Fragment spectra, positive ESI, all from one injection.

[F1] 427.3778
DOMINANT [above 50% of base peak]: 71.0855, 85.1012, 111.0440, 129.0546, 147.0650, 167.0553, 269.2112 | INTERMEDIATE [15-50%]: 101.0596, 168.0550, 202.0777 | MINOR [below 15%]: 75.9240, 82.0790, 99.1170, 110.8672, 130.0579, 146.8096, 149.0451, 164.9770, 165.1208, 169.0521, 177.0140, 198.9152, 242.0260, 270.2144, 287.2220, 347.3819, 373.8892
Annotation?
C26H51O4+; most likely C26H50O4 as [M+H]+. No structure assigned. Class: Fatty Acyls. Confidence 0.99. Elutes at 38.5 min. Energy setting: 25.
Assigned peaks: 287.2220: C16H31O4+ | 269.2112: C16H29O3+ | 147.0650: C6H11O4+ | 129.0546: C6H9O3+ | 111.0440: C6H7O2+ | 101.0596: C5H9O2+ | 99.1170: C7H15+ | 85.1012: C6H13+ | 71.0855: C5H11+
Ranked candidates for C26H50O4 [M+H]+: bis(8-methylnonyl) hexanedioate, CC(C)CCCCCCCOC(=O)CCCCC(=O)OCCCCCCCC(C)C, p=13% | didecyl hexanedioate, CCCCCCCCCCOC(=O)CCCCC(=O)OCCCCCCCCCC, p=5% | CC(C)CCCC(C)CCOC(=O)CCCCC(=O)OCCC(C)CCCC(C)C (in silico), p=4% | bis(5-methyl-2-propan-2-ylhexyl) hexanedioate, CC(C)CCC(COC(=O)CCCCC(=O)OCC(CCC(C)C)C(C)C)C(C)C, p=4% | bis(2-ethyloctyl) hexanedioate, CCCCCCC(CC)COC(=O)CCCCC(=O)OCC(CC)CCCCCC, p=4% | not listed, p=70%

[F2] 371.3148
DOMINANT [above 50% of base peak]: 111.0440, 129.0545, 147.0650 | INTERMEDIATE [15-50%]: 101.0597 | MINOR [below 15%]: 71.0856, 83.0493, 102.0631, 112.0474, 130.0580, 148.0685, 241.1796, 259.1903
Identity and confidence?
Level 2: Di(2-ethylhexyl) adipate | C22H42O4 | [M+H]+ | CCCCC(CC)COC(=O)CCCCC(=O)OCC(CC)CCCC No standard was run, so an isomer is possible. Belongs to Fatty Acyls. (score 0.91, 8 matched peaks). Elutes at 38.5 min. Energy setting: 25.
Assigned peaks: 259.1903: C14H27O4+ (piece *OC(=O)CCCCC(=O)OCC(CC)CCCC) | 241.1796: C14H25O3+ (piece *C(=O)CCCCC(=O)OCC(CC)CCCC) | 147.0650: C6H11O4+ | 129.0545: C6H9O3+ | 111.0440: C6H7O2+ | 101.0597: C5H9O2+ | 83.0493: C5H7O+ | 71.0856: C5H11+

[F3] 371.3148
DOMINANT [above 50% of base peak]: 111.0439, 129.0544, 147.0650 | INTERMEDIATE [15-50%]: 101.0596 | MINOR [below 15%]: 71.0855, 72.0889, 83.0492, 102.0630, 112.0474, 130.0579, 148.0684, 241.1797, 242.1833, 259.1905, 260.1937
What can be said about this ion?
Neutral formula C22H42O4 ([M+H]+); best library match Di(2-ethylhexyl) adipate, SMILES CCCCC(CC)COC(=O)CCCCC(=O)OCC(CC)CCCC. A positional isomer or stereoisomer could give the same spectrum. (Lipids and lipid-like molecules > Fatty Acyls). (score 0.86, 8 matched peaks). Elutes at 38.5 min. Energy setting: 25.
Assigned peaks: 259.1905: C14H27O4+ (piece *OC(=O)CCCCC(=O)OCC(CC)CCCC) | 241.1797: C14H25O3+ (piece *C(=O)CCCCC(=O)OCC(CC)CCCC) | 147.0650: C6H11O4+ | 129.0544: C6H9O3+ | 111.0439: C6H7O2+ | 101.0596: C5H9O2+ | 83.0492: C5H7O+ | 71.0855: C5H11+

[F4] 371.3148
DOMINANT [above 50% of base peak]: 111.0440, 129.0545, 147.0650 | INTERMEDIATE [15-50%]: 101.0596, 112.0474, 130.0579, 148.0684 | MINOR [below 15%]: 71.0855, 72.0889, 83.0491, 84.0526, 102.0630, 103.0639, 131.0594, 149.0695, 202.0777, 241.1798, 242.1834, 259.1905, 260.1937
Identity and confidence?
C22H42O4, [M+H]+: Di(2-ethylhexyl) adipate or an isomer (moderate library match). CCCCC(CC)COC(=O)CCCCC(=O)OCC(CC)CCCC. Belongs to Lipids and lipid-like molecules > Fatty Acyls. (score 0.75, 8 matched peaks). Elutes at 38.5 min. Energy setting: 25.
Assigned peaks: 259.1905: C14H27O4+ | 241.1798: C14H25O3+ | 147.0650: C6H11O4+ | 129.0545: C6H9O3+ | 111.0440: C6H7O2+ | 101.0596: C5H9O2+ | 83.0491: C5H7O+ | 71.0855: C5H11+

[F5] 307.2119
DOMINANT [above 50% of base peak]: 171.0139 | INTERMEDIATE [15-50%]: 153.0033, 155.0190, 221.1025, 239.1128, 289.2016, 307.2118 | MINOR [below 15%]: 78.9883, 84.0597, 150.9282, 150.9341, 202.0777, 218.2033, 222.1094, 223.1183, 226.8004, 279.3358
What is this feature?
No confident match or formula. Elutes at 38.5 min. Energy setting: 25.

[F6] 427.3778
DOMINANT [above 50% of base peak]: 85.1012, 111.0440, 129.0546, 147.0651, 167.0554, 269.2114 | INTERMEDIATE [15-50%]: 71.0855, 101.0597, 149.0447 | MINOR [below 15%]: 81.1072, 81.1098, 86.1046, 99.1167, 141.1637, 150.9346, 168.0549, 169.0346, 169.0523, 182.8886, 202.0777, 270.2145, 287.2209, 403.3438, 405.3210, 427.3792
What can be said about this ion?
C26H51O4+; most likely C26H50O4 as [M+H]+. No structure assigned. Class: Fatty Acyls. Confidence 0.99. Elutes at 38.7 min. Energy setting: 25.
Assigned peaks: 427.3792: C26H51O4+ (precursor) | 287.2209: C16H31O4+ | 269.2114: C16H29O3+ | 147.0651: C6H11O4+ | 141.1637: C10H21+ | 129.0546: C6H9O3+ | 111.0440: C6H7O2+ | 101.0597: C5H9O2+ | 99.1167: C7H15+ | 85.1012: C6H13+ | 71.0855: C5H11+
Ranked candidates for C26H50O4 [M+H]+: bis(8-methylnonyl) hexanedioate, CC(C)CCCCCCCOC(=O)CCCCC(=O)OCCCCCCCC(C)C, p=13% | didecyl hexanedioate, CCCCCCCCCCOC(=O)CCCCC(=O)OCCCCCCCCCC, p=5% | CC(C)CCCC(C)CCOC(=O)CCCCC(=O)OCCC(C)CCCC(C)C (in silico), p=4% | bis(5-methyl-2-propan-2-ylhexyl) hexanedioate, CC(C)CCC(COC(=O)CCCCC(=O)OCC(CCC(C)C)C(C)C)C(C)C, p=4% | bis(2-ethyloctyl) hexanedioate, CCCCCCC(CC)COC(=O)CCCCC(=O)OCC(CC)CCCCCC, p=4% | not listed, p=70%

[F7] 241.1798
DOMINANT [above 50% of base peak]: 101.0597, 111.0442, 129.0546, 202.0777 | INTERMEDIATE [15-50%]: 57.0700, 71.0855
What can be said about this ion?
Ion formula C14H25O3+; adduct and structure open. Confidence 0.99. Elutes at 38.7 min. Energy setting: 25.
Assigned peaks: 129.0546: C6H9O3+ | 111.0442: C6H7O2+ | 101.0597: C5H9O2+ | 71.0855: C5H11+ | 57.0700: C4H9+

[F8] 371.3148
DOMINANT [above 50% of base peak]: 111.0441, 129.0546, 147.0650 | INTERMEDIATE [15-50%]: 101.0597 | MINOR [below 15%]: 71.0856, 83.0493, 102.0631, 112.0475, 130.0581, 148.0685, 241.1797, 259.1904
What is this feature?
Putatively Di(2-ethylhexyl) adipate (C22H42O4, [M+H]+): CCCCC(CC)COC(=O)CCCCC(=O)OCC(CC)CCCC No standard was run, so an isomer is possible. Belongs to Lipids and lipid-like molecules / Fatty Acyls. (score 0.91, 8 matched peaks). Elutes at 38.8 min. Energy setting: 25.
Assigned peaks: 259.1904: C14H27O4+ (piece *OC(=O)CCCCC(=O)OCC(CC)CCCC) | 241.1797: C14H25O3+ (piece *C(=O)CCCCC(=O)OCC(CC)CCCC) | 147.0650: C6H11O4+ | 129.0546: C6H9O3+ | 111.0441: C6H7O2+ | 101.0597: C5H9O2+ | 83.0493: C5H7O+ | 71.0856: C5H11+

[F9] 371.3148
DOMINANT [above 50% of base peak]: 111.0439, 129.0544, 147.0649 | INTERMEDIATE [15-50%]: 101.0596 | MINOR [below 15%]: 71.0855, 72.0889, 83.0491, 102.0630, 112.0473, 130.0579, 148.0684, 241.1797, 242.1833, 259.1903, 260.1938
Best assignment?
Neutral formula C22H42O4 ([M+H]+); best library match Di(2-ethylhexyl) adipate, SMILES CCCCC(CC)COC(=O)CCCCC(=O)OCC(CC)CCCC. Compound class: Fatty Acyls. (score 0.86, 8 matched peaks). Elutes at 38.8 min. Energy setting: 25.
Assigned peaks: 259.1903: C14H27O4+ (piece *OC(=O)CCCCC(=O)OCC(CC)CCCC) | 241.1797: C14H25O3+ (piece *C(=O)CCCCC(=O)OCC(CC)CCCC) | 147.0649: C6H11O4+ | 129.0544: C6H9O3+ | 111.0439: C6H7O2+ | 101.0596: C5H9O2+ | 83.0491: C5H7O+ | 71.0855: C5H11+

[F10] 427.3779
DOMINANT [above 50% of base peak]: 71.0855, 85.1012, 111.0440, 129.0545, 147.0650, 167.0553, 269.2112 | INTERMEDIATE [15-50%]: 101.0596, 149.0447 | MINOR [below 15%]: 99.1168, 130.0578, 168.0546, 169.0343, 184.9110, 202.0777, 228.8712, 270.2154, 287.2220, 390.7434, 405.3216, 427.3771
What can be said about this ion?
C26H51O4+; most likely C26H50O4 as [M+H]+. No structure assigned. Class: Fatty Acyls. Confidence 0.99. Elutes at 38.8 min. Energy setting: 25.
Assigned peaks: 427.3771: C26H51O4+ (precursor) | 287.2220: C16H31O4+ | 269.2112: C16H29O3+ | 147.0650: C6H11O4+ | 129.0545: C6H9O3+ | 111.0440: C6H7O2+ | 101.0596: C5H9O2+ | 99.1168: C7H15+ | 85.1012: C6H13+ | 71.0855: C5H11+
Ranked candidates for C26H50O4 [M+H]+: bis(8-methylnonyl) hexanedioate, CC(C)CCCCCCCOC(=O)CCCCC(=O)OCCCCCCCC(C)C, p=13% | didecyl hexanedioate, CCCCCCCCCCOC(=O)CCCCC(=O)OCCCCCCCCCC, p=5% | CC(C)CCCC(C)CCOC(=O)CCCCC(=O)OCCC(C)CCCC(C)C (in silico), p=4% | bis(5-methyl-2-propan-2-ylhexyl) hexanedioate, CC(C)CCC(COC(=O)CCCCC(=O)OCC(CCC(C)C)C(C)C)C(C)C, p=4% | bis(2-ethyloctyl) hexanedioate, CCCCCCC(CC)COC(=O)CCCCC(=O)OCC(CC)CCCCCC, p=4% | not listed, p=70%

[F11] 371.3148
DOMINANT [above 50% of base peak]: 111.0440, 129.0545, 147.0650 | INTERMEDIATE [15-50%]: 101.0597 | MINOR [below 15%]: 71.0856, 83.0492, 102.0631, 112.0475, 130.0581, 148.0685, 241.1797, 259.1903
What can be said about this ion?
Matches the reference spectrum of Di(2-ethylhexyl) adipate. Formula C22H42O4, ion [M+H]+, structure C(OC(=O)CCCCC(=O)OCC(CC)CCCC)C(CC)CCCC. Compound class: Fatty Acyls. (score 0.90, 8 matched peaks). Elutes at 38.9 min. Energy setting: 25.
Assigned peaks: 259.1903: C14H27O4+ (piece *OC(=O)CCCCC(=O)OCC(CC)CCCC) | 241.1797: C14H25O3+ (piece *C(=O)CCCCC(=O)OCC(CC)CCCC) | 147.0650: C6H11O4+ | 129.0545: C6H9O3+ | 111.0440: C6H7O2+ | 101.0597: C5H9O2+ | 83.0492: C5H7O+ | 71.0856: C5H11+

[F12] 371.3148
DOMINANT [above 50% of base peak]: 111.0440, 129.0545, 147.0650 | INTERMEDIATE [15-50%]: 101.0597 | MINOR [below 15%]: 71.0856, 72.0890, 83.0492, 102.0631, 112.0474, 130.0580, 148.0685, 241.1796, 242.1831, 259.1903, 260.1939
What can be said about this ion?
Neutral formula C22H42O4 ([M+H]+); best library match Di(2-ethylhexyl) adipate, SMILES CCCCC(CC)COC(=O)CCCCC(=O)OCC(CC)CCCC. Isomers are not excluded. (Lipids and lipid-like molecules > Fatty Acyls). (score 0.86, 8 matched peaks). Elutes at 38.9 min. Energy setting: 25.
Assigned peaks: 259.1903: C14H27O4+ (piece *OC(=O)CCCCC(=O)OCC(CC)CCCC) | 241.1796: C14H25O3+ (piece *C(=O)CCCCC(=O)OCC(CC)CCCC) | 147.0650: C6H11O4+ | 129.0545: C6H9O3+ | 111.0440: C6H7O2+ | 101.0597: C5H9O2+ | 83.0492: C5H7O+ | 71.0856: C5H11+

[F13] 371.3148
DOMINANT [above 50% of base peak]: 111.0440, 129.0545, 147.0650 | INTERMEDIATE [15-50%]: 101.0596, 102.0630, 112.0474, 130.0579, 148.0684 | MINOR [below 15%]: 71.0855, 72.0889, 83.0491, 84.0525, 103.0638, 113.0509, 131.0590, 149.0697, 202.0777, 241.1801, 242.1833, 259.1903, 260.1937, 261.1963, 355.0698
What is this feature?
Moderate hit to Di(2-ethylhexyl) adipate, CCCCC(CC)COC(=O)CCCCC(=O)OCC(CC)CCCC; C22H42O4 as [M+H]+. The formula is firmer than the structure. Belongs to Lipids and lipid-like molecules / Fatty Acyls. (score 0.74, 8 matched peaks). Elutes at 38.9 min. Energy setting: 25.
Assigned peaks: 259.1903: C14H27O4+ | 241.1801: C14H25O3+ | 147.0650: C6H11O4+ | 129.0545: C6H9O3+ | 111.0440: C6H7O2+ | 101.0596: C5H9O2+ | 83.0491: C5H7O+ | 71.0855: C5H11+

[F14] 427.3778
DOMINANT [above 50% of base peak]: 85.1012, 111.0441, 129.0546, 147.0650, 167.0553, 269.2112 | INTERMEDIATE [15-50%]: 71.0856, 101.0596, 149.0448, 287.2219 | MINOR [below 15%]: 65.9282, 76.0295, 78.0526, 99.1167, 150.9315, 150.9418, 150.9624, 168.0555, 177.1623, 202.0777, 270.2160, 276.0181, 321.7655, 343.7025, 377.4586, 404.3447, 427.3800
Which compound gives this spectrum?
C26H51O4+; most likely C26H50O4 as [M+H]+. No structure assigned. Class: Fatty Acyls. Confidence 0.99. Elutes at 39.0 min. Energy setting: 25.
Assigned peaks: 427.3800: C26H51O4+ (precursor) | 287.2219: C16H31O4+ | 269.2112: C16H29O3+ | 147.0650: C6H11O4+ | 129.0546: C6H9O3+ | 111.0441: C6H7O2+ | 101.0596: C5H9O2+ | 99.1167: C7H15+ | 85.1012: C6H13+ | 71.0856: C5H11+
Ranked candidates for C26H50O4 [M+H]+: bis(8-methylnonyl) hexanedioate, CC(C)CCCCCCCOC(=O)CCCCC(=O)OCCCCCCCC(C)C, p=13% | didecyl hexanedioate, CCCCCCCCCCOC(=O)CCCCC(=O)OCCCCCCCCCC, p=5% | CC(C)CCCC(C)CCOC(=O)CCCCC(=O)OCCC(C)CCCC(C)C (in silico), p=4% | bis(5-methyl-2-propan-2-ylhexyl) hexanedioate, CC(C)CCC(COC(=O)CCCCC(=O)OCC(CCC(C)C)C(C)C)C(C)C, p=4% | bis(2-ethyloctyl) hexanedioate, CCCCCCC(CC)COC(=O)CCCCC(=O)OCC(CC)CCCCCC, p=4% | not listed, p=70%

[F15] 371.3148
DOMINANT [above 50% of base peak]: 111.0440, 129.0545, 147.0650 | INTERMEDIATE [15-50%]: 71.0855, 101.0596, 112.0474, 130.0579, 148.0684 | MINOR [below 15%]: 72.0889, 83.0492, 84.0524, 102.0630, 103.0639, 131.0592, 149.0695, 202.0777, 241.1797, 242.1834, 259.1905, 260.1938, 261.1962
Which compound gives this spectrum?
Level 3: C22H42O4 | [M+H]+ | Di(2-ethylhexyl) adipate or isomer | CCCCC(CC)COC(=O)CCCCC(=O)OCC(CC)CCCC. Compound class: Lipids and lipid-like molecules > Fatty Acyls. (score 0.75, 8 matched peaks). Elutes at 39.1 min. Energy setting: 25.
Assigned peaks: 259.1905: C14H27O4+ | 241.1797: C14H25O3+ | 147.0650: C6H11O4+ | 129.0545: C6H9O3+ | 111.0440: C6H7O2+ | 101.0596: C5H9O2+ | 83.0492: C5H7O+ | 71.0855: C5H11+

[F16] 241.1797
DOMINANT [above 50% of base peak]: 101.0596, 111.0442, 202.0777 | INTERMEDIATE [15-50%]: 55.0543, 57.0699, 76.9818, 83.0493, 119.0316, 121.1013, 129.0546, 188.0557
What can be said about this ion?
Ion formula C14H25O3+; adduct and structure open. Confidence 0.99. Elutes at 39.1 min. Energy setting: 25.
Assigned peaks: 129.0546: C6H9O3+ | 121.1013: C9H13+ | 111.0442: C6H7O2+ | 101.0596: C5H9O2+ | 83.0493: C5H7O+ | 57.0699: C4H9+ | 55.0543: C4H7+

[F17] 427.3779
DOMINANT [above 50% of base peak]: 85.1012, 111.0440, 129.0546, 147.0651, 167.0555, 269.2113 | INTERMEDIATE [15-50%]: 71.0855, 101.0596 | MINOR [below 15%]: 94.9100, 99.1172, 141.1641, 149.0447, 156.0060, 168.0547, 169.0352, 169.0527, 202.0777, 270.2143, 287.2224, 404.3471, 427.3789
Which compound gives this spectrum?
C26H51O4+; most likely C26H50O4 as [M+H]+. No structure assigned. Class: Fatty Acyls. Confidence 0.99. Elutes at 39.2 min. Energy setting: 25.
Assigned peaks: 427.3789: C26H51O4+ (precursor) | 287.2224: C16H31O4+ | 269.2113: C16H29O3+ | 147.0651: C6H11O4+ | 141.1641: C10H21+ | 129.0546: C6H9O3+ | 111.0440: C6H7O2+ | 101.0596: C5H9O2+ | 99.1172: C7H15+ | 85.1012: C6H13+ | 71.0855: C5H11+
Ranked candidates for C26H50O4 [M+H]+: bis(8-methylnonyl) hexanedioate, CC(C)CCCCCCCOC(=O)CCCCC(=O)OCCCCCCCC(C)C, p=13% | didecyl hexanedioate, CCCCCCCCCCOC(=O)CCCCC(=O)OCCCCCCCCCC, p=5% | CC(C)CCCC(C)CCOC(=O)CCCCC(=O)OCCC(C)CCCC(C)C (in silico), p=4% | bis(5-methyl-2-propan-2-ylhexyl) hexanedioate, CC(C)CCC(COC(=O)CCCCC(=O)OCC(CCC(C)C)C(C)C)C(C)C, p=4% | bis(2-ethyloctyl) hexanedioate, CCCCCCC(CC)COC(=O)CCCCC(=O)OCC(CC)CCCCCC, p=4% | not listed, p=70%

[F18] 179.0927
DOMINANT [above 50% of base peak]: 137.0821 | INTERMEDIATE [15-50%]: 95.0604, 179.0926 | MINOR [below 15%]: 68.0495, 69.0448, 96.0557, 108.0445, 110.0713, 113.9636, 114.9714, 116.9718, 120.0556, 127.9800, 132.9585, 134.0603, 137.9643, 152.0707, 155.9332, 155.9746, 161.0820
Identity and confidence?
Best ion formula, uncertain: C8H11N4O+. Confidence 0.66. Elutes at 39.2 min. Energy setting: 25.
Assigned peaks: 179.0926: C8H11N4O+ (precursor) | 137.0821: C6H9N4+ (C2H2O lost) | 120.0556: C6H6N3+ (C2H5NO lost) | 110.0713: C5H8N3+ (C3H3NO lost) | 108.0445: C6H6NO+ (C2H5N3 lost) | 95.0604: C5H7N2+ (C3H4N2O lost) | 69.0448: C3H5N2+ | 68.0495: C4H6N+

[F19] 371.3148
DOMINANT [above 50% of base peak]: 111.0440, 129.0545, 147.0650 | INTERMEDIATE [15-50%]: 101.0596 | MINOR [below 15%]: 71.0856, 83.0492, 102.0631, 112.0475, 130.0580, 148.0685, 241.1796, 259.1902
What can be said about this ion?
[M+H]+, C22H42O4, CCCCC(CC)COC(=O)CCCCC(=O)OCC(CC)CCCC, Di(2-ethylhexyl) adipate [level 2] A positional isomer or stereoisomer could give the same spectrum. (Lipids and lipid-like molecules / Fatty Acyls). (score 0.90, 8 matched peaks). Elutes at 39.2 min. Energy setting: 25.
Assigned peaks: 259.1902: C14H27O4+ (piece *OC(=O)CCCCC(=O)OCC(CC)CCCC) | 241.1796: C14H25O3+ (piece *C(=O)CCCCC(=O)OCC(CC)CCCC) | 147.0650: C6H11O4+ | 129.0545: C6H9O3+ | 111.0440: C6H7O2+ | 101.0596: C5H9O2+ | 83.0492: C5H7O+ | 71.0856: C5H11+

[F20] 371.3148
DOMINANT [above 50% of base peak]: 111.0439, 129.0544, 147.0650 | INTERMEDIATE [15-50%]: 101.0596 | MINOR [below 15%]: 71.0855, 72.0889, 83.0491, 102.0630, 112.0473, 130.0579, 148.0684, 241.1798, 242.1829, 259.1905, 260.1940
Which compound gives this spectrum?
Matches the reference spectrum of Di(2-ethylhexyl) adipate. Formula C22H42O4, ion [M+H]+, structure CCCCC(CC)COC(=O)CCCCC(=O)OCC(CC)CCCC. Regioisomers cannot be ruled out by MS2. (Lipids and lipid-like molecules > Fatty Acyls). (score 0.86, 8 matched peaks). Elutes at 39.3 min. Energy setting: 25.
Assigned peaks: 259.1905: C14H27O4+ (piece *OC(=O)CCCCC(=O)OCC(CC)CCCC) | 241.1798: C14H25O3+ (piece *C(=O)CCCCC(=O)OCC(CC)CCCC) | 147.0650: C6H11O4+ | 129.0544: C6H9O3+ | 111.0439: C6H7O2+ | 101.0596: C5H9O2+ | 83.0491: C5H7O+ | 71.0855: C5H11+

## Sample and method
Sample origin: Homo sapiens
Instrument: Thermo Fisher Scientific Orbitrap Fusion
This injection: extract: methanol; material: infant stool; clinical group: maternal vitamin D sufficient (25-D >45 ng/mL); sample source: Infant Stool MS Ionization; vitamin d status: High
Study: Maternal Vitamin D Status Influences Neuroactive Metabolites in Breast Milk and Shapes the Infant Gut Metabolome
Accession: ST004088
